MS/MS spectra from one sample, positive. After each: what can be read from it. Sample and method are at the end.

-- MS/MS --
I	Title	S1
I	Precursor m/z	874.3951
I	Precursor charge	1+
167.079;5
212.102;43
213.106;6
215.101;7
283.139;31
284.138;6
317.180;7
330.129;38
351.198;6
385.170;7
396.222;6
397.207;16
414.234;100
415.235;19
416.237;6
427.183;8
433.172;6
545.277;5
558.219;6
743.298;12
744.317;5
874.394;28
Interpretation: Ion C36H60N9O14S+, likely [M+H]+ of C36H59N9O14S; structure open. Estimated probability 0.94. Retention time: 4.0 min.

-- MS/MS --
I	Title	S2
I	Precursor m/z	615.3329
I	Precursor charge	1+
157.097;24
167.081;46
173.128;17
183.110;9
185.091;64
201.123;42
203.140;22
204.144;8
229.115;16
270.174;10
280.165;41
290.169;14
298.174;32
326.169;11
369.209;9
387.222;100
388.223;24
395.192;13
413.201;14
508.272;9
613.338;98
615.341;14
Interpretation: Ion C27H47N6O10+, likely [M+H]+ of C27H46N6O10; structure open. Estimated probability 0.96. Retention time: 4.0 min.
Peaks: 157.097 = C7H13N2O2+; 167.081 = C8H11N2O2+; 173.128 = C8H17N2O2+; 183.110 = C4H15N4O4+; 185.091 = C8H13N2O3+; 201.123 = C9H17N2O3+; 203.140 = C9H19N2O3+; 270.174 = C8H24N5O5+; 280.165 = C14H22N3O3+; 298.174 = C14H24N3O4+

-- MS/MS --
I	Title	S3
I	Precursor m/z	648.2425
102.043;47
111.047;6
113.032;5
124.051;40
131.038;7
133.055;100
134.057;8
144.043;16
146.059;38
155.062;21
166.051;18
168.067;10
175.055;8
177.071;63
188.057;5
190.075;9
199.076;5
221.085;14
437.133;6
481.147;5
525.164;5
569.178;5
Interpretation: No annotation. Retention time: 6.0 min.

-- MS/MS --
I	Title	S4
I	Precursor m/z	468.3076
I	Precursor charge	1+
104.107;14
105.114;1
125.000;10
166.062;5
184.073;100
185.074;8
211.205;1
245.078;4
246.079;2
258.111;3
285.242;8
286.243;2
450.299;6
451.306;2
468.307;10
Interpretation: [M+H]+ of LPC 14:0, C22H46NO7P (rule-based lipid annotation). Retention time: 7.9 min.
Peaks: 104.107 = C5H14NO+; 125.000 = C2H6O4P+; 166.062 = C5H13NO3P+; 184.073 = C5H15NO4P+; 285.242 = C17H33O3+; 450.299 = C22H45NO6P+ (loss of H2O); 468.307 = precursor

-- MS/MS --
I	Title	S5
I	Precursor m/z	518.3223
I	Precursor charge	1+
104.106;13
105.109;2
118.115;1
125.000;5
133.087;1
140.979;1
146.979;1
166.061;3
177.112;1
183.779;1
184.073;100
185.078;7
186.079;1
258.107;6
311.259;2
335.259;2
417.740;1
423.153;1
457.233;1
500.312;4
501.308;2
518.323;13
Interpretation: lysophosphatidylcholine; LPC 18:3; C26H48NO7P; [M+H]+. Retention time: 8.1 min.
Peaks: 104.106 = C5H14NO+; 125.000 = C2H6O4P+; 184.073 = C5H15NO4P+; 258.107 = C8H21NO6P+; 500.312 = C26H47NO6P+ (loss of H2O); 518.323 = precursor

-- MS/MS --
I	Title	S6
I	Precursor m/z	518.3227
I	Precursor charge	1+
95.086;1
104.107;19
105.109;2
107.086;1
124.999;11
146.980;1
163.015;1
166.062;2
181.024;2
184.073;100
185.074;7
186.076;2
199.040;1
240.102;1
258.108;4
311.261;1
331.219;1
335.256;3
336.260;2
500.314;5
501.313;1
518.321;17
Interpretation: lysophosphatidylcholine; LPC 18:3; C26H48NO7P; [M+H]+. Retention time: 8.1 min.
Peaks: 104.107 = C5H14NO+; 124.999 = C2H6O4P+; 184.073 = C5H15NO4P+; 500.314 = C26H47NO6P+ (loss of H2O)

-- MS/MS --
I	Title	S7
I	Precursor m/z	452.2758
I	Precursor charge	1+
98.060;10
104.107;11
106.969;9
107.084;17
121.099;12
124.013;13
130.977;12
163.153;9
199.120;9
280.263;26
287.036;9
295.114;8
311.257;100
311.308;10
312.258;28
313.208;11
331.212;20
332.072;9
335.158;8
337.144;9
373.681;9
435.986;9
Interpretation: Fragments are those of a lysophosphatidylethanolamine. Mass fits LPE 16:1, C21H42NO7P, as [M+H]+. Retention time: 8.1 min.
Peaks: 98.060 = C5H8NO+; 107.084 = C8H11+; 280.263 = C18H34NO+; 311.257 = C19H35O3+; 335.158 = C15H28O6P+

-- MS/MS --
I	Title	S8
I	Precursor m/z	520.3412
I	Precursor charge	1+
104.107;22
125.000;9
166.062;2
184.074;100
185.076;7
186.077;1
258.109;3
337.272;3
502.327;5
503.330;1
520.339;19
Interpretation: Level 3: LPC 18:2 | C26H50NO7P | [M+H]+. Retention time: 8.5 min.
Peaks: 104.107 = C5H14NO+; 125.000 = C2H6O4P+; 502.327 = C26H49NO6P+ (loss of H2O); 520.339 = precursor

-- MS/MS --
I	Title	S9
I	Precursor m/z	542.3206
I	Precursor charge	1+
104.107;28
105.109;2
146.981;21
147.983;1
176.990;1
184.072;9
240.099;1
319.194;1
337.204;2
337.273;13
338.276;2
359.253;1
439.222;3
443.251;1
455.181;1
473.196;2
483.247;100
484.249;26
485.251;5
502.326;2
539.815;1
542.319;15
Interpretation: Ion C26H50NNaO7P+, likely [M+Na]+ of C26H50NO7P; structure open. Estimated probability 0.99. Retention time: 8.5 min.
Peaks: 104.107 = C5H14NO+; 146.981 = C2H5NaO4P+; 483.247 = C23H41NaO7P+ (loss of C3H9N); 542.319 = precursor

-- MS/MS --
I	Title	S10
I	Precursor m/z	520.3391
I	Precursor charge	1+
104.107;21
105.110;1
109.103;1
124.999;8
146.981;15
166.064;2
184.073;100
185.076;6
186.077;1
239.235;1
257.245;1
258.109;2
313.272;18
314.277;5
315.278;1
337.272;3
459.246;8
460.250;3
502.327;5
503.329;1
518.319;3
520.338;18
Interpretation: Ion C26H51NO7P+, likely [M+H]+ of C26H50NO7P; structure open. Estimated probability 0.99. Retention time: 8.5 min.
Peaks: 104.107 = C5H14NO+; 124.999 = C2H6O4P+; 184.073 = C5H15NO4P+; 313.272 = C19H37O3+; 502.327 = C26H49NO6P+ (loss of H2O); 520.338 = precursor

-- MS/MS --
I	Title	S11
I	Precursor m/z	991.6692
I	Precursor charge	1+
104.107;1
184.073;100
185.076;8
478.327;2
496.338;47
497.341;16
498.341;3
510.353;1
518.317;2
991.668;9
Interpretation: The ion is C48H101N2O14P2+. Estimated probability 0.98. Retention time: 8.6 min.
Peaks: 184.073 = C5H15NO4P+; 991.668 = precursor

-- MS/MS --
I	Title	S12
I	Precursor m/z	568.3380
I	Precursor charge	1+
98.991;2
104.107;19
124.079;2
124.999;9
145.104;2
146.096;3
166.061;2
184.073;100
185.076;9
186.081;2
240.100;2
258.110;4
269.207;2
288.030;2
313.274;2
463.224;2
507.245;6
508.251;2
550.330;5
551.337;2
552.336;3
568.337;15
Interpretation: lysophosphatidylcholine; LPC 22:6; C30H50NO7P; [M+H]+. Retention time: 8.6 min.
Peaks: 104.107 = C5H14NO+; 124.999 = C2H6O4P+; 184.073 = C5H15NO4P+; 550.330 = C30H49NO6P+ (loss of H2O); 568.337 = precursor

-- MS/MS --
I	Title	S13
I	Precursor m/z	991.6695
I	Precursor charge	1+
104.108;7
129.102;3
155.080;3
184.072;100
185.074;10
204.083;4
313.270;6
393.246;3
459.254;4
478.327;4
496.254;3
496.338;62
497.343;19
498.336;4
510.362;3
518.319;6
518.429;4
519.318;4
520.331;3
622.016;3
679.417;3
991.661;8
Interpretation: The ion is C48H101N2O14P2+. Class: Glycerophospholipids. Estimated probability 0.98. Retention time: 8.6 min.
Peaks: 104.108 = C5H14NO+; 184.072 = C5H15NO4P+; 518.429 = C29H61NO4P+; 991.661 = precursor

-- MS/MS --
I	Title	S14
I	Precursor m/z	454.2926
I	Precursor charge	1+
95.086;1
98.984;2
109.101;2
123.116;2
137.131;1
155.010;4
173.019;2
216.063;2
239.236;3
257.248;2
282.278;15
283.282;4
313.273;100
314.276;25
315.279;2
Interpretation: [M+H]+ of LPE 16:0, C21H44NO7P (rule-based lipid annotation). Retention time: 8.6 min.
Peaks: 155.010 = C3H8O5P+; 282.278 = C18H36NO+; 313.273 = C19H37O3+

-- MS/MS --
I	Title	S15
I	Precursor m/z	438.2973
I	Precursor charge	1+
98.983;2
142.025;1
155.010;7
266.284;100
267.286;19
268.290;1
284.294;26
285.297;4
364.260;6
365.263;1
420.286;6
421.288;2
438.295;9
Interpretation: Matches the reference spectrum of LPE O-16:1: C21H44NO6P, ion [M+H]+. Retention time: 8.8 min.
Peaks: 98.983 = H4O4P+; 142.025 = C2H9NO4P+; 155.010 = C3H8O5P+; 266.284 = C18H36N+; 284.294 = C18H38NO+; 364.260 = C18H39NO4P+ (loss of C3H6O2); 420.286 = C21H43NO5P+ (loss of H2O); 438.295 = precursor

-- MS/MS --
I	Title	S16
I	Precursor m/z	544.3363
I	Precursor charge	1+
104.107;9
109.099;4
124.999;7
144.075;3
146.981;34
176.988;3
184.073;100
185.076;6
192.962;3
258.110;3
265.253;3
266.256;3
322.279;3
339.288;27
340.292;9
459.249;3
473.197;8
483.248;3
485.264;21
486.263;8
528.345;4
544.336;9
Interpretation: The ion is C26H52NNaO7P+. Estimated probability 0.95. Retention time: 8.8 min.
Peaks: 104.107 = C5H14NO+; 146.981 = C2H5NaO4P+; 485.264 = C23H43NaO7P+ (loss of C3H9N); 544.336 = precursor

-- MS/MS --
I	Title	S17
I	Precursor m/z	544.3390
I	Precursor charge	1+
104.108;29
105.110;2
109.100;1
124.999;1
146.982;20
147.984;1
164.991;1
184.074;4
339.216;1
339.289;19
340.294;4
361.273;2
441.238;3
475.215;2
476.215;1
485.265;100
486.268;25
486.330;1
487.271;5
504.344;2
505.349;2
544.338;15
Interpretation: Ion C26H52NNaO7P+, likely [M+Na]+ of C26H52NO7P; structure open. Class: Glycerophospholipids. Estimated probability 0.99. Retention time: 8.9 min.
Peaks: 104.108 = C5H14NO+; 146.982 = C2H5NaO4P+; 339.289 = C21H39O3+; 485.265 = C23H43NaO7P+ (loss of C3H9N); 544.338 = precursor

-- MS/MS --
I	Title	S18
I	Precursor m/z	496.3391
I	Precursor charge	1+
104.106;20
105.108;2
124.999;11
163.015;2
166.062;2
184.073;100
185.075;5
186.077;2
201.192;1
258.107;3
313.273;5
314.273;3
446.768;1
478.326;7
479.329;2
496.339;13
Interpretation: Level 3: LPC 16:0 | C24H50NO7P | [M+H]+. Retention time: 9.0 min.
Peaks: 104.106 = C5H14NO+; 124.999 = C2H6O4P+; 184.073 = C5H15NO4P+; 313.273 = C19H37O3+; 478.326 = C24H49NO6P+ (loss of H2O); 496.339 = precursor

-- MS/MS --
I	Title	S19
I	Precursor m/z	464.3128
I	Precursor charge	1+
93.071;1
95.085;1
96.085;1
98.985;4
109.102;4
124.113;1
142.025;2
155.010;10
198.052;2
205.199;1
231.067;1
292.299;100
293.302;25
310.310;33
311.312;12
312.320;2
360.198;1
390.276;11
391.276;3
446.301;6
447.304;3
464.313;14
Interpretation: [M+H]+ of LPE O-18:2, C23H46NO6P; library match, given at the level the spectrum supports. Retention time: 9.1 min.
Peaks: 155.010 = C3H8O5P+; 198.052 = C5H13NO5P+; 292.299 = C20H38N+; 310.310 = C20H40NO+; 390.276 = C20H41NO4P+ (loss of C3H6O2); 446.301 = C23H45NO5P+ (loss of H2O); 464.313 = precursor

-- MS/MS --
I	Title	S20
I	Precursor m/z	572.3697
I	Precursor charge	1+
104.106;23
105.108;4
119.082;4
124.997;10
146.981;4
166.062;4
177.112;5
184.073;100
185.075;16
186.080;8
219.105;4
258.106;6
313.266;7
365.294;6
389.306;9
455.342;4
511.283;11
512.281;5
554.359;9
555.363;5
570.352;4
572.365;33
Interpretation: Lipid LPC 22:4 (C30H54NO7P, [M+H]+); chains and positions are not fixed. Estimated probability 0.93. Retention time: 9.1 min.
Peaks: 104.106 = C5H14NO+; 184.073 = C5H15NO4P+; 554.359 = C30H53NO6P+ (loss of H2O); 572.365 = precursor

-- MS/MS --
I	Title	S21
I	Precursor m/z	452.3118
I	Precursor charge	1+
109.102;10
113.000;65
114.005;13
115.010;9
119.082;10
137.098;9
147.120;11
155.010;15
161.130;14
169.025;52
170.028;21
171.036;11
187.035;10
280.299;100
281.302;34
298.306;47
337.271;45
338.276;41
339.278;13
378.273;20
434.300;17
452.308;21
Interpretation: Ion C22H47NO6P+, likely [M+H]+ of C22H46NO6P; structure open. Estimated probability 0.92. Retention time: 9.2 min.
Peaks: 109.102 = C8H13+; 113.000 = CH6O4P+; 155.010 = C3H8O5P+; 169.025 = C4H10O5P+; 187.035 = C4H12O6P+; 280.299 = C19H38N+; 337.271 = C21H37O3+; 378.273 = C19H41NO4P+ (loss of C3H6O2); 434.300 = C22H45NO5P+ (loss of H2O); 452.308 = precursor

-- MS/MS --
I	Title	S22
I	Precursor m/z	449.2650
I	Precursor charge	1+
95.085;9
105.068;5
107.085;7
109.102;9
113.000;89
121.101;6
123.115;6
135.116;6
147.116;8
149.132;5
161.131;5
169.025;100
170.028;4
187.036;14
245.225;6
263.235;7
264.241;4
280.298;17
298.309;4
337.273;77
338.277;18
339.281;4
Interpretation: Ion C22H42O7P+, likely [M+H]+ of C22H41O7P; structure open. Estimated probability 0.93. Retention time: 9.2 min.
Peaks: 95.085 = C7H11+; 105.068 = C8H9+; 107.085 = C8H11+; 109.102 = C8H13+; 113.000 = CH6O4P+; 121.101 = C9H13+; 123.115 = C9H15+; 135.116 = C10H15+; 147.116 = C11H15+; 149.132 = C11H17+; 161.131 = C12H17+; 169.025 = C4H10O5P+; 187.036 = C4H12O6P+; 245.225 = C18H29+; 263.235 = C18H31O+; 337.273 = C21H37O3+
Candidates for C22H41O7P [M+H]+, with the chance of each: CCCCCC=CCC=CCCCCCCCC(=O)OCC(O)COP(=O)(O)OC, p=0.48; CCCCCC=CCC=CCCCCCCCC(=O)OC(CO)COP(=O)(O)OC (in silico), p=0.05; something else, p=0.47

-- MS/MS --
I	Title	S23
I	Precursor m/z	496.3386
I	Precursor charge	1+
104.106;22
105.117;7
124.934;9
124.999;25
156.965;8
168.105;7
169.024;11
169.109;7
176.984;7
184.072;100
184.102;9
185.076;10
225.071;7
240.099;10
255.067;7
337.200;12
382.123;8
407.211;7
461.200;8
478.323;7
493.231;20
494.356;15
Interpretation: [M+H]+ of LPC 16:0, C24H50NO7P (rule-based lipid annotation). Retention time: 9.2 min.
Peaks: 104.106 = C5H14NO+; 124.999 = C2H6O4P+; 184.072 = C5H15NO4P+

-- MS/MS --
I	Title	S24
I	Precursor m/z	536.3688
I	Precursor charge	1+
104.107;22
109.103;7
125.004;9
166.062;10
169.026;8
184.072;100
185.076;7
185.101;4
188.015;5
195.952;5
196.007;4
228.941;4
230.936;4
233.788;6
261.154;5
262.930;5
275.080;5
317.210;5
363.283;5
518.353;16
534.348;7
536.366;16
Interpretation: Lipid: LPC 19:1 (C27H54NO7P, [M+H]+). Retention time: 9.3 min.
Peaks: 104.107 = C5H14NO+; 166.062 = C5H13NO3P+; 184.072 = C5H15NO4P+; 536.366 = precursor

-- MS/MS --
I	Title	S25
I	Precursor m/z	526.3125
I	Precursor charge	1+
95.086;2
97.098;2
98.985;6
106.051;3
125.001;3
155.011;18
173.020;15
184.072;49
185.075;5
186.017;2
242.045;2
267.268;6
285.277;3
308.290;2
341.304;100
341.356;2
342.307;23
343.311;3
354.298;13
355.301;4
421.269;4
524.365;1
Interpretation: Lipid LPS 18:0 (C24H48NO9P, [M+H]+); chains and positions are not fixed. Estimated probability 0.93. Retention time: 9.4 min.
Peaks: 98.985 = H4O4P+; 155.011 = C3H8O5P+; 173.020 = C3H10O6P+; 184.072 = C5H15NO4P+; 267.268 = C18H35O+; 341.304 = C21H41O3+; 354.298 = C21H40NO3+; 421.269 = C21H42O6P+

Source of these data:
Organism: Homo sapiens
Acquired on: maXis
Material: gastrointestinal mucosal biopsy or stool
Method: aqueous extract, maXis
Project: Human dataset
